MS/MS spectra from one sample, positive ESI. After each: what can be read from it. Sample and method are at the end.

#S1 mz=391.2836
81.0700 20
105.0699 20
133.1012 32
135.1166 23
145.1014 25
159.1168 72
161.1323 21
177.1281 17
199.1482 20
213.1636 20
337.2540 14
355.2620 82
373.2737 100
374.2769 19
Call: Ion formula C24H39O4+; adduct and structure open. Likely class: Steroids and steroid derivatives. Observed at 5.2 min.
Annotated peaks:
- m/z 81.0700 C6H9+
- m/z 105.0699 C8H9+
- m/z 133.1012 C10H13+
- m/z 135.1166 C10H15+
- m/z 145.1014 C11H13+
- m/z 159.1168 C12H15+
- m/z 161.1323 C12H17+
- m/z 177.1281 C12H17O+
- m/z 199.1482 C15H19+
- m/z 213.1636 C16H21+
- m/z 355.2620 C24H35O2+
- m/z 373.2737 C24H37O3+

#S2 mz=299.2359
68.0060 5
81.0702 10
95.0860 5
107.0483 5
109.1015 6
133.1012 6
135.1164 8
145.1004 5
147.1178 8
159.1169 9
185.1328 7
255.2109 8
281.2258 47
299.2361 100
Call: Ion formula C21H31O+; adduct and structure open. Likely class: Steroids and steroid derivatives. Observed at 5.3 min.
Annotated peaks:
- m/z 81.0702 C6H9+
- m/z 95.0860 C7H11+
- m/z 107.0483 C7H7O+
- m/z 109.1015 C8H13+
- m/z 133.1012 C10H13+
- m/z 135.1164 C10H15+
- m/z 145.1004 C11H13+
- m/z 159.1169 C12H15+
- m/z 185.1328 C14H17+
- m/z 255.2109 C19H27+
- m/z 281.2258 C21H29+
- m/z 299.2361 precursor

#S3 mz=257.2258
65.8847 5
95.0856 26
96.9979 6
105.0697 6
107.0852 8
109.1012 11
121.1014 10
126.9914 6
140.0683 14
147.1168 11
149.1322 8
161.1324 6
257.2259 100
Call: Ion formula C19H29+; adduct and structure open. Observed at 5.3 min.
Annotated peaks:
- m/z 95.0856 C7H11+
- m/z 105.0697 C8H9+
- m/z 107.0852 C8H11+
- m/z 109.1012 C8H13+
- m/z 121.1014 C9H13+
- m/z 147.1168 C11H15+
- m/z 149.1322 C11H17+
- m/z 161.1324 C12H17+
- m/z 257.2259 precursor
Ranked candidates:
- Androstane-3,17-diol, CC12CCC3C(CCC4CC(O)CCC43C)C1CCC2O as [M+H-2H2O]+, p=30%
- Androstenol, CC12C=CCC1C1CCC3CC(O)CCC3(C)C1CC2 as [M+H-H2O]+, p=11%
- CC12CCCC=C1CCC1C2CCC2(C)C(O)CCC12 as [M+H-H2O]+, p=9%
- CC12CCCCC1=CCC1C2=CCC2(C)CCCC12 as [M+H]+, p=4%
- not listed, p=46%

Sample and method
Organism: Rattus norvegicus
Mass spectrometer: Q Exactive
Run details: setting: site MI; method: C18 reverse phase, positive mode, Q Exactive; material: cecum; extract: 50% MeOH
Dataset: CMI - SEED - Cecum Metabolomics
